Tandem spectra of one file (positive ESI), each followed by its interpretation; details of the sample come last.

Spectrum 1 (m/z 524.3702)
104.1061 [18] C5H14NO+, 166.0619 [6], 184.0714 [140], 198.0884 [167] C6H17NO4P+, 327.2843 [21], 377.0855 [8], 395.1388 [18], 443.3526 [13], 464.1897 [6], 464.3008 [20], 483.3170 [26], 506.3601 [11] C26H53NO6P+ (H2O lost), 507.2530 [9], 524.3701 [1000] C26H55NO7P+ (precursor)
Result: Ion formula C26H55NO7P+; adduct and structure open. It comes off at 2.1 min.

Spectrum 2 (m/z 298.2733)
81.0717 [96], 95.0844 [158] C7H11+, 107.0835 [135], 119.0920 [117], 121.1012 [95] C9H13+ (C9H23NO2 lost), 135.1184 [137] C10H15+ (C8H21NO2 lost), 147.1175 [130] C11H15+ (C7H21NO2 lost), 149.1357 [136], 163.1487 [95] C12H19+ (C6H17NO2 lost), 197.1324 [117], 245.2239 [624], 263.2365 [1000] C18H31O+ (H2O + NH3 lost), 281.1761 [203], 281.2475 [589] C18H33O2+ (NH3 lost)
Result: Ion formula C18H36NO2+; adduct and structure open. It comes off at 2.3 min.

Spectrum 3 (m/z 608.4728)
133.0872 [25], 309.2790 [894] C20H37O2+, 591.3234 [52], 591.4482 [235] C32H63O9+ (NH3 lost), 608.4730 [1000] C32H66NO9+ (precursor)
Result: Ion C32H66NO9+, likely [M+NH4]+ of C32H62O9; structure open. It comes off at 2.9 min.
Candidates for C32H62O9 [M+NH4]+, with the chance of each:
  CCCCCCCCC=CCCCCCCCC(=O)OCCOCCOCCOCCOCCOCCOCCO (in silico) (0.16)
  something else (0.84)

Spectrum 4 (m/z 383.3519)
55.0589 [36], 57.0747 [86], 59.0629 [50], 67.0555 [93] C5H7+, 81.0698 [95] C6H9+, 88.1174 [46], 102.0868 [65], 102.0949 [74], 109.1021 [1000] C8H13+, 282.1315 [82], 323.2140 [233], 325.2893 [117], 351.3310 [61], 365.3402 [387] C24H45O2+ (H2O lost)
Result: Ion formula C24H47O3+; adduct and structure open. It comes off at 3.6 min.

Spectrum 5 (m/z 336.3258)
55.0575 [40], 81.0702 [30] C6H9+, 95.0855 [66] C7H11+, 97.0683 [30], 109.1009 [49] C8H13+, 111.0793 [29] C7H11O+, 123.1186 [49], 133.1008 [42] C10H13+, 147.1176 [33] C11H15+ (C11H27NO lost), 207.1339 [31], 210.1831 [43], 301.2867 [117], 319.2997 [498] C22H39O+ (NH3 lost), 336.3245 [1000] C22H42NO+ (precursor)
Result: Ion formula C22H42NO+; adduct and structure open. It comes off at 3.8 min.

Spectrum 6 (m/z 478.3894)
88.0759 [22], 88.1134 [947] C5H14N+, 311.2945 [369] C20H39O2+ (C9H13NO2 lost), 460.3781 [36], 461.3856 [89], 478.3855 [1000] C29H52NO4+ (precursor)
Result: Ion formula probably C29H52NO4+. It comes off at 3.8 min.

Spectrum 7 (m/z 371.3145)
57.0717 [53], 59.0638 [187], 71.0892 [69], 83.0518 [84], 88.1115 [53], 101.0610 [259] C5H9O2+, 111.0447 [308] C6H7O2+, 129.0555 [814] C6H9O3+, 147.0647 [232] C6H11O4+, 241.1821 [206] C14H25O3+ (*C(=O)CCCCC(=O)OCC(CC)CCCC), 259.1873 [167], 311.0030 [40], 326.2848 [51], 371.3142 [1000] C22H43O4+ (precursor)
Result: Putatively Di(2-ethylhexyl) adipate (C22H42O4, [M+H]+): CCCCC(CC)COC(=O)CCCCC(=O)OCC(CC)CCCC. It comes off at 4.1 min.

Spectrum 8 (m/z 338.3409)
57.0731 [19], 69.0724 [30], 83.0870 [27] C6H11+, 95.0865 [17] C7H11+, 97.1013 [21] C7H13+, 114.0915 [14] C6H12NO+, 121.1012 [20] C9H13+, 135.1177 [32] C10H15+, 149.1339 [30] C11H17+ (C11H27NO lost), 163.1488 [19] C12H19+ (C10H25NO lost), 254.2516 [15], 303.3055 [120] C22H39+ (H2O + NH3 lost), 321.3149 [184] C22H41O+ (NH3 lost), 338.3433 [1000] C22H44NO+ (precursor)
Result: Ion formula C22H44NO+; adduct and structure open. It comes off at 4.4 min.

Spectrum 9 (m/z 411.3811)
55.0585 [22], 57.0735 [19], 67.0549 [93] C5H7+, 74.0985 [62], 103.0862 [15], 109.1011 [542] C8H13+, 123.1163 [38] C9H15+, 127.1109 [140] C8H15O+, 137.1270 [17], 150.0198 [24], 267.2709 [40] C18H35O+ (C8H16O2 lost), 393.3750 [115] C26H49O2+ (H2O lost), 393.3976 [44], 411.3840 [1000] C26H51O3+ (precursor)
Result: Ion formula C26H51O3+; adduct and structure open. Likely class: Fatty Acyls. It comes off at 4.5 min.

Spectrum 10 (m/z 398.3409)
81.0736 [11], 91.0545 [8], 95.0873 [8], 115.0537 [33] C9H7+, 117.0700 [136] C9H9+, 121.1019 [13], 182.1901 [19] C12H24N+, 247.2536 [7], 265.2533 [48] C18H33O+ (C9H11N lost), 277.2546 [9], 294.2813 [331] C19H36NO+ (C8H8 lost), 353.1997 [7], 381.3325 [8], 398.3412 [1000] C27H44NO+ (precursor)
Result: Ion C27H44NO+, likely [M+H]+ of C27H43NO; structure open. It comes off at 5.0 min.
Candidates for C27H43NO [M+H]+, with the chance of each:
  N-[(4-ethenylphenyl)methyl]octadec-9-enamide, C=Cc1ccc(CNC(=O)CCCCCCCC=CCCCCCCCC)cc1 (0.13)
  CCCCCCCCC=CCCCCCCCC(=O)NCC=Cc1ccccc1 (in silico) (0.03)
  something else (0.84)

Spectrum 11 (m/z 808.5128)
623.4999 [903], 623.5513 [21], 664.4649 [26], 723.5423 [32], 723.5687 [18], 726.5089 [41] C40H73NO8P+ (C4H2O2 lost), 755.5944 [19], 808.5093 [1000] C44H75NO10P+ (precursor)
Result: Fragments are those of a phosphatidylserine. Mass fits PS 38:6, C44H74NO10P, as [M+H]+. It comes off at 5.3 min.

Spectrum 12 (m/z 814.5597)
337.2645 [10], 337.2814 [21], 339.2895 [444] C21H39O3+, 361.2752 [201] C23H37O3+, 363.2957 [32], 727.5604 [31], 779.5118 [253], 797.5146 [104], 797.5391 [72] C44H78O10P+ (NH3 lost), 797.5665 [16], 814.5657 [1000] C44H81NO10P+ (precursor)
Result: Ion C44H81NO10P+, likely [M+NH4]+ of C44H77O10P; structure open. It comes off at 5.3 min.

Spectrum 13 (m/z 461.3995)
131.0866 [47] C10H11+, 149.0990 [36], 177.0924 [117] C11H13O2+, 233.1497 [34], 289.2112 [38], 359.2940 [37] C24H39O2+ (C6H14O lost), 387.3617 [65] C27H47O+ (C3H6O2 lost), 401.3647 [41], 401.3802 [34] C28H49O+ (C2H4O2 lost), 403.3649 [39], 411.3691 [42], 429.3728 [445] C29H49O2+ (CH4O lost), 443.3850 [43], 461.3976 [1000] C30H53O3+ (precursor)
Result: Ion C30H53O3+, likely [M+H]+ of C30H52O3; structure open. It comes off at 5.3 min.
Candidates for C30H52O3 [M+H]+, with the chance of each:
  COC12OC(C)(CCCC(C)CCCC(C)CCCC(C)C)CCC1=C(C)C(=O)C(C)=C2C (0.23)
  COCc1c(C)c(C)c(O)c2c1OC(C)(CCCC(C)CCCC(C)CCCC(C)C)CC2 (0.11)
  COCc1c(C)c2c(c(C)c1O)CCC(C)(CCCC(C)CCCC(C)CCCC(C)C)O2 (0.06)
  COC1Cc2c(C)c(O)c(C)c(C)c2OC1(C)CCCC(C)CCCC(C)CCCC(C)C (0.06)
  COC(C)(CCCC(C)CCCC(C)CCCC(C)C)CCC1=C(C)C(=O)C(C)=C(C)C1=O (0.06)
  something else (0.48)

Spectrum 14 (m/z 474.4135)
165.0786 [20], 183.1752 [38], 201.1460 [95], 229.1779 [52], 257.2100 [76] C15H29O3+, 285.2425 [116] C17H33O3+ (C10H23NO2 lost), 313.2650 [21], 313.2765 [66] C19H37O3+ (C8H19NO2 lost), 439.3774 [1000] C27H51O4+ (H2O + NH3 lost), 456.3070 [34], 474.4090 [89]
Result: Ion C27H56NO5+, likely [M+NH4]+ of C27H52O5; structure open. It comes off at 5.3 min.

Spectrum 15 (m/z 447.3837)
139.0744 [26] C8H11O2+, 149.0220 [105], 163.1129 [31] C11H15O+, 165.0910 [138] C10H13O2+, 205.1186 [23], 289.1790 [28], 307.1895 [23], 387.3659 [31] C27H47O+ (C2H4O2 lost), 401.3763 [35] C28H49O+ (CH2O2 lost), 405.3584 [28], 411.3640 [32] C29H47O+ (2 H2O lost), 429.3737 [651] C29H49O2+ (H2O lost), 430.2603 [22], 447.3820 [1000] C29H51O3+ (precursor)
Result: Ion formula C29H51O3+; adduct and structure open. Likely class: Prenol lipids. It comes off at 5.4 min.

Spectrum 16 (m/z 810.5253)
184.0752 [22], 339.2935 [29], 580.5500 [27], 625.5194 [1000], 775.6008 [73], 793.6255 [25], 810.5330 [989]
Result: Fragments are those of a phosphatidylserine. Mass fits PS 38:5, C44H76NO10P, as [M+H]+. It comes off at 5.7 min.

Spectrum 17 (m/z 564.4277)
102.1291 [26], 102.9858 [50] C3H3O2S+, 120.9949 [252] C3H5O3S+, 167.1801 [29], 193.0169 [190] C6H9O5S+, 211.0304 [56], 289.1834 [182] C15H29O3S+, 361.2051 [139], 379.2128 [169] C18H35O6S+ (C12H27N lost), 445.3679 [109], 446.3747 [34], 547.3310 [30], 547.4008 [867] C30H59O6S+ (NH3 lost), 564.4292 [1000] C30H62NO6S+ (precursor)
Result: Ion C30H62NO6S+, likely [M+NH4]+ of C30H58O6S; structure open. It comes off at 5.8 min.
Candidates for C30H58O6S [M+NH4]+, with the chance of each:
  Propanoic acid, 3,3'-sulfonylbis-, didodecyl ester, CCCCCCCCCCCCOC(=O)CCS(=O)(=O)CCC(=O)OCCCCCCCCCCCC (0.40)
  something else (0.60)

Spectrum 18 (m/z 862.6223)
252.2711 [12], 264.2696 [151] C18H34N+, 282.2787 [20], 490.4999 [17], 502.5016 [71] C34H64NO+, 520.5099 [492] C34H66NO2+, 538.5222 [85] C34H68NO3+, 677.5475 [19], 682.5662 [22], 745.4754 [15], 802.5804 [27], 804.5474 [43] C42H78NO13+ (C4H10 lost), 844.6144 [558] C46H86NO12+ (H2O lost), 862.6278 [1000] C46H88NO13+ (precursor)
Result: Ion formula C46H88NO13+; adduct and structure open. It comes off at 5.8 min.

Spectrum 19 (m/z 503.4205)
139.0741 [52], 193.0863 [32], 289.2843 [58] C16H37N2O2+, 289.3011 [29], 307.2998 [99] C21H39O+ (C10H16N2O2 lost), 416.3984 [33], 417.3638 [47], 427.3498 [47], 445.3703 [1000] C29H49O3+ (C2H6N2 lost), 457.4177 [40] C30H53N2O+ (CH2O2 lost), 485.4124 [249] C31H53N2O2+ (H2O lost), 503.4243 [327] C31H55N2O3+ (precursor)
Result: Formula C31H54N2O3 ([M+H]+), rings plus double bonds: 6. No structure assigned. It comes off at 5.9 min.

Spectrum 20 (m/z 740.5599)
184.0731 [166] C5H15NO4P+, 599.5049 [1000] C39H67O4+ (C3H12NO3P lost)
Result: Ion formula C42H79NO7P+; adduct and structure open. It comes off at 6.0 min.

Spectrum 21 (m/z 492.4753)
165.0905 [28] C10H13O2+, 224.2341 [36], 236.2367 [456] C16H30N+, 251.0508 [69], 264.2694 [352] C18H34N+, 282.2748 [90], 363.1754 [193], 411.0992 [20], 419.2386 [95], 429.3693 [224], 474.4609 [32], 474.4738 [32], 475.2969 [157], 492.4813 [1000] C32H62NO2+ (precursor)
Result: Cer 32:1;O2, C32H63NO3, [M+H-H2O]+; ceramide by its class-specific fragments. It comes off at 6.1 min.

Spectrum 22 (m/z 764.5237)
579.5327 [113] C37H71O4+ (C6H4NO4P lost), 623.5032 [1000] C41H67O4+ (C2H8NO4P lost), 764.5245 [925] C43H75NO8P+ (precursor)
Result: Ion formula C43H75NO8P+; adduct and structure open. It comes off at 6.2 min.

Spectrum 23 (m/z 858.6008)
184.0736 [108] C5H15NO4P+, 219.1733 [32] C15H23O+, 275.2433 [15], 276.2385 [8], 283.2621 [23] C18H35O2+, 311.2936 [11] C20H39O2+, 754.4648 [22], 758.5649 [8], 771.4941 [18] C45H72O8P+ (C5H13N lost), 785.5878 [92], 840.6419 [14], 841.6111 [41], 850.1024 [14], 858.6014 [1000] C50H85NO8P+ (precursor)
Result: Level 3: PC 42:8 | C50H84NO8P | [M+H]+. It comes off at 6.3 min.

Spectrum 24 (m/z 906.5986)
341.3040 [45] C21H41O3+, 615.4214 [42] C30H64O10P+, 627.5374 [44] C41H71O4+, 628.5490 [63], 629.5471 [1000], 806.5832 [36], 853.6539 [31], 871.6350 [108], 889.5829 [103] C47H86O13P+ (NH3 lost), 906.6090 [443] C47H89NO13P+ (precursor)
Result: Ion C47H89NO13P+, likely [M+NH4]+ of C47H85O13P; structure open. It comes off at 6.3 min.

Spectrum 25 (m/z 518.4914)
250.2542 [82] C17H32N+, 255.2284 [20], 262.2518 [841] C18H32N+, 264.2792 [20], 280.2664 [102], 500.4823 [161] C34H62NO+ (H2O lost), 518.4951 [1000] C34H64NO2+ (precursor)
Result: Ion formula C34H64NO2+; adduct and structure open. It comes off at 6.3 min.

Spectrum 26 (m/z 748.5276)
184.0730 [60] C5H15NO4P+, 185.0780 [21], 186.0781 [10], 201.1615 [6], 292.3016 [8] C20H38N+, 359.2578 [163] C23H35O3+, 361.2743 [65] C23H37O3+, 388.2616 [41], 390.2773 [103], 482.2621 [12], 607.5085 [92] C41H67O3+ (C2H8NO4P lost), 730.5119 [14], 748.5328 [1000] C43H75NO7P+ (precursor)
Result: Ion formula C43H75NO7P+; adduct and structure open. It comes off at 6.3 min.

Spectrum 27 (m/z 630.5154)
81.0734 [48], 135.1170 [62] C10H15+, 187.1502 [45], 201.1652 [49] C15H21+, 261.2260 [109], 283.2295 [84], 283.2615 [185] C18H35O2+, 309.2798 [204] C20H37O2+, 333.2460 [134], 335.2585 [542] C21H35O3+, 337.2733 [287] C21H37O3+, 577.5107 [118], 595.4703 [626] C39H63O4+ (H2O + NH3 lost), 613.4814 [1000] C39H65O5+ (NH3 lost)
Result: Ion C39H68NO5+, likely [M+NH4]+ of C39H64O5; structure open. It comes off at 6.5 min.

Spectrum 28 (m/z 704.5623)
184.0724 [260] C5H15NO4P+, 282.2803 [9], 464.3167 [9], 563.5067 [192] C36H67O4+ (C3H12NO3P lost), 669.5254 [7], 702.3062 [9], 704.5537 [1000] C39H79NO7P+ (precursor)
Result: [M+H]+ of PC O-31:1, C39H78NO7P (rule-based lipid annotation). It comes off at 6.5 min.

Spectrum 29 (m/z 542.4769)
225.0068 [42], 243.1961 [60] C14H27O3+, 257.2046 [43], 269.2138 [68], 283.2293 [224], 297.2463 [55], 299.2574 [233] C18H35O3+, 313.2815 [50], 325.2736 [46] C20H37O3+, 339.2928 [128] C21H39O3+, 507.3397 [74], 507.4424 [1000] C32H59O4+ (H2O + NH3 lost), 525.4393 [44], 542.4797 [278] C32H64NO5+ (precursor)
Result: Ion formula C32H64NO5+; adduct and structure open. It comes off at 6.5 min.

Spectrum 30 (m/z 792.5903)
184.0727 [148] C5H15NO4P+, 506.3655 [6], 526.3275 [7], 605.5485 [31] C39H73O4+ (C7H10NO3P lost), 606.5542 [61], 607.5562 [251], 651.5324 [55], 734.5612 [8], 734.5830 [8], 760.5782 [6], 760.5964 [6], 792.5864 [1000] C46H83NO7P+ (precursor)
Result: Level 3: PC O-38:6 | C46H82NO7P | [M+H]+. Sum composition; the individual chains are not resolved. It comes off at 6.5 min.

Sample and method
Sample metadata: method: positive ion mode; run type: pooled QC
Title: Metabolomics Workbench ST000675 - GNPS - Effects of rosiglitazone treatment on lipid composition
Tags: Metabolomics Workbench, ST000675, MS analysis
